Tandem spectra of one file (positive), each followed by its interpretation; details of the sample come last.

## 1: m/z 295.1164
(175.0381, 51) [C10H7O3+]|(249.1116, 95) [C14H17O4+ (CH2O2 lost)]|(259.0954, 150) [C15H15O4+ (2 H2O lost)]|(277.1061, 999) [C15H17O5+ (H2O lost)]|(295.1165, 871) [C15H19O6+ precursor]
Interpretation: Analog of Citrinin (CC1=c2c(C)c(O)c(C(=O)O)c(O)c2=COC1C); mass difference +44.0262, +C2H4O. Formula C15H18O6, [M+H]+. The link is tentative. tR 92 s.

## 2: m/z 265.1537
(55.0535, 232) [C4H7+]|(72.0803, 488) [C4H10N+]|(77.0393, 58) [C6H5+]|(93.0683, 80) [C7H9+]|(103.0540, 403) [C8H7+]|(118.9203, 78)|(120.0801, 999) [C8H10N+]
Interpretation: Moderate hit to Valylphenylalanine, C(Cc1ccccc1)(NC(=O)C(N)C(C)C)C(=O)O; C14H20N2O3 as [M+H]+. The formula is firmer than the structure. (Organic acids and derivatives / Carboxylic acids and derivatives). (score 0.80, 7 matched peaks). tR 94 s.

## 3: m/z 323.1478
(69.0680, 19) [C5H9+]|(95.0828, 29)|(109.0999, 44) [C8H13+]|(175.0379, 25) [C10H7O3+]|(189.1193, 18)|(201.1294, 18)|(207.0642, 38) [C11H11O4+]|(241.0390, 31)|
(261.1447, 35) [C16H21O3+ (CH2O3 lost)]|(269.1149, 75) [C17H17O3+ (3 H2O lost)]|(287.1275, 434) [C17H19O4+ (2 H2O lost)]|(305.1375, 292) [C17H21O5+ (H2O lost)]|(314.2004, 34)|(323.1472, 999) [C17H23O6+ precursor]
Interpretation: C17H23O6+; most likely C17H22O6 as [M+H]+. No structure assigned. Estimated probability 0.85. tR 101 s.

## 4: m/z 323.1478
(175.0380, 104) [C10H7O3+]|(189.0531, 41) [C11H9O3+]|(217.0487, 65)|(227.0710, 58) [C14H11O3+ (C3H12O3 lost)]|(259.1322, 70) [C16H19O3+ (CH2O2 + H2O lost)]|(269.1151, 172) [C17H17O3+ (3 H2O lost)]|(287.1275, 999) [C17H19O4+ (2 H2O lost)]|(305.1358, 65) [C17H21O5+ (H2O lost)]
Interpretation: C17H23O6+; most likely C17H22O6 as [M+H]+. No structure assigned. Estimated probability 0.90. tR 101 s.

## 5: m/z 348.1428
(43.0169, 159) [C2H3O+]|(56.0491, 125) [C3H6N+]|(67.0545, 102) [C5H7+]|(69.0331, 98) [C4H5O+]|(83.0476, 276) [C5H7O+]|(91.0521, 175) [C7H7+]|(95.0492, 225) [C6H7O+]|(97.0274, 238) [C5H5O2+]|
(111.0431, 767) [C6H7O2+]|(114.0895, 106) [C6H12NO+]|(119.0488, 594) [C8H7O+]|(122.1035, 112)|(123.0440, 999) [C7H7O2+]|(135.0677, 186)|(140.0696, 345) [C7H10NO2+]|(142.0856, 380) [C7H12NO2+]|
(147.0430, 409) [C9H7O2+]|(150.0909, 565) [C9H12NO+]
Interpretation: C18H22NO6+; most likely C18H21NO6 as [M+H]+. No structure assigned. Estimated probability 0.93. tR 90 s.

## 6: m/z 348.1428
(92.0582, 20)|(111.0426, 94) [C6H7O2+]|(119.0484, 60) [C8H7O+]|(123.0425, 30) [C7H7O2+]|(125.0599, 58) [C7H9O2+]|(140.0697, 44) [C7H10NO2+]|(147.0442, 63) [C9H7O2+]|(150.0903, 225) [C9H12NO+]|
(165.0539, 60) [C9H9O3+]|(184.0963, 474) [C9H14NO3+]|(196.0961, 356) [C10H14NO3+]|(224.0911, 27) [C11H14NO4+]|(226.9353, 24)|(234.1131, 35) [C13H16NO3+]|(260.1284, 66) [C15H18NO3+ (C3H4O3 lost)]|(302.1366, 32) [C17H20NO4+ (CH2O2 lost)]|
(330.1769, 21)|(348.1442, 999) [C18H22NO6+ precursor]
Interpretation: C18H22NO6+; most likely C18H21NO6 as [M+H]+. No structure assigned. Likely class: Carboxylic acids and derivatives. Estimated probability 0.93. tR 90 s.

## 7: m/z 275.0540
(91.0518, 22)|(175.0745, 40) [C11H11O2+ (C3O4 lost)]|(185.0580, 29) [C12H9O2+ (C2H2O4 lost)]|(189.0158, 40)|(191.0686, 211) [C11H11O3+ (C3O3 lost)]|(201.0545, 87) [C12H9O3+ (C2H2O3 lost)]|(203.0673, 51) [C12H11O3+ (C2O3 lost)]|(207.0255, 26)|
(219.0645, 444) [C12H11O4+ (C2O2 lost)]|(229.0492, 170) [C13H9O4+ (CH2O2 lost)]|(231.0623, 106) [C13H11O4+ (CO2 lost)]|(247.0587, 451) [C13H11O5+ (CO lost)]|(257.0434, 330) [C14H9O5+ (H2O lost)]|(275.0541, 999) [C14H11O6+ precursor]
Interpretation: C14H11O6+; most likely C14H10O6 as [M+H]+. No structure assigned. Estimated probability 0.71. tR 100 s.
Structure candidates for C14H10O6 [M+H]+, most likely first: 3,4,8,9-tetrahydroxy-1-methylbenzo[c]chromen-6-one, Cc1cc(O)c(O)c2oc(=O)c3cc(O)c(O)cc3c12, p=6%; 3,4,9,10-tetrahydroxy-8-methylbenzo[c]chromen-6-one, Cc1cc2c(=O)oc3c(O)c(O)ccc3c2c(O)c1O, p=4%; 1,2,3-trihydroxy-6-methoxyxanthen-9-one, COc1ccc2c(=O)c3c(O)c(O)c(O)cc3oc2c1, p=4%; not listed, p=86%

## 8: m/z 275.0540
(69.0331, 42) [C4H5O+]|(173.0592, 37) [C11H9O2+]|(175.0744, 42) [C11H11O2+ (C3O4 lost)]|(189.0185, 18)|(191.0693, 158) [C11H11O3+ (C3O3 lost)]|(193.0499, 22) [C10H9O4+ (C4H2O2 lost)]|(201.0527, 59) [C12H9O3+ (C2H2O3 lost)]|(203.0702, 42) [C12H11O3+ (C2O3 lost)]|
(213.0539, 50) [C13H9O3+ (CH2O3 lost)]|(219.0649, 441) [C12H11O4+ (C2O2 lost)]|(229.0495, 142) [C13H9O4+ (CH2O2 lost)]|(231.0640, 196) [C13H11O4+ (CO2 lost)]|(247.0594, 370) [C13H11O5+ (CO lost)]|(257.0437, 316) [C14H9O5+ (H2O lost)]|(275.0543, 999) [C14H11O6+ precursor]
Interpretation: C14H11O6+; most likely C14H10O6 as [M+H]+. No structure assigned. Estimated probability 0.71. tR 95 s.
Structure candidates for C14H10O6 [M+H]+, most likely first: 3,4,8,9-tetrahydroxy-1-methylbenzo[c]chromen-6-one, Cc1cc(O)c(O)c2oc(=O)c3cc(O)c(O)cc3c12, p=6%; 3,4,9,10-tetrahydroxy-8-methylbenzo[c]chromen-6-one, Cc1cc2c(=O)oc3c(O)c(O)ccc3c2c(O)c1O, p=4%; 1,2,3-trihydroxy-6-methoxyxanthen-9-one, COc1ccc2c(=O)c3c(O)c(O)c(O)cc3oc2c1, p=4%; not listed, p=86%

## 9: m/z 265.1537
(55.0539, 686) [C4H7+]|(72.0805, 999) [C4H10N+ valine immonium]|(118.9198, 67)|(120.0801, 177) [C8H10N+ phenylalanine immonium]
Interpretation: Putatively Valylphenylalanine (C14H20N2O3, [M+H]+): CC(C)C(N)C(=O)NC(Cc1ccccc1)C(=O)O. (Organic acids and derivatives / Carboxylic acids and derivatives). tR 92 s.

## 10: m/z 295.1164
(81.0689, 75) [C6H9+]|(99.0808, 184) [C6H11O+]|(123.0409, 106)|(147.0426, 69) [C9H7O2+]|(163.0385, 171) [C9H7O3+]|(163.0777, 83)|(163.1125, 79) [C11H15O+]|(173.0932, 135)|
(175.0363, 161)|(189.0601, 112)|(192.0737, 77)|(193.0515, 124)|(195.0782, 77) [C14H11O+]|(211.0724, 91) [C14H11O2+ (CH8O4 lost)]|(241.0833, 84) [C15H13O3+ (3 H2O lost)]|(249.1125, 88) [C14H17O4+ (CH2O2 lost)]|
(259.0949, 976) [C15H15O4+ (2 H2O lost)]|(277.1053, 999) [C15H17O5+ (H2O lost)]
Interpretation: C15H19O6+; most likely C15H18O6 as [M+H]+. No structure assigned. Estimated probability 0.93. tR 94 s.

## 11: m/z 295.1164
(85.0660, 86) [C5H9O+]|(205.1193, 49) [C13H17O2+ (C2H2O4 lost)]|(231.1019, 68) [C14H15O3+ (CH2O2 + H2O lost)]|(249.1110, 101) [C14H17O4+ (CH2O2 lost)]|(259.0925, 80)|(277.1054, 999) [C15H17O5+ (H2O lost)]|(295.1176, 566) [C15H19O6+ precursor]
Interpretation: C15H19O6+; most likely C15H18O6 as [M+H]+. No structure assigned. Estimated probability 0.73. tR 94 s.

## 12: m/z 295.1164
(81.0695, 103) [C6H9+]|(85.0638, 120) [C5H9O+]|(99.0805, 250) [C6H11O+]|(153.0665, 51)|(163.0360, 108)|(163.1111, 49) [C11H15O+]|(173.0959, 80) [C12H13O+]|(175.0377, 461) [C10H7O3+]|
(189.0544, 137) [C11H9O3+]|(203.0318, 97)|(213.0909, 51) [C14H13O2+ (CH6O4 lost)]|(217.0476, 76) [C12H9O4+ (C3H10O2 lost)]|(231.0640, 65) [C13H11O4+ (C2H8O2 lost)]|(231.1011, 186) [C14H15O3+ (CH2O2 + H2O lost)]|(241.0848, 215) [C15H13O3+ (3 H2O lost)]|(249.1111, 131) [C14H17O4+ (CH2O2 lost)]|
(259.0955, 588) [C15H15O4+ (2 H2O lost)]|(277.1059, 999) [C15H17O5+ (H2O lost)]
Interpretation: C15H19O6+; most likely C15H18O6 as [M+H]+. No structure assigned. Estimated probability 0.96. tR 92 s.

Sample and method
Species: Penicillium atrosanguineum
MS platform: 6545 Q-TOF LC/MS
Medium: liquid CYA
Strain: 34669
Genotype: wild type
Extract: methanol 1:1
Time: 11 days
Project: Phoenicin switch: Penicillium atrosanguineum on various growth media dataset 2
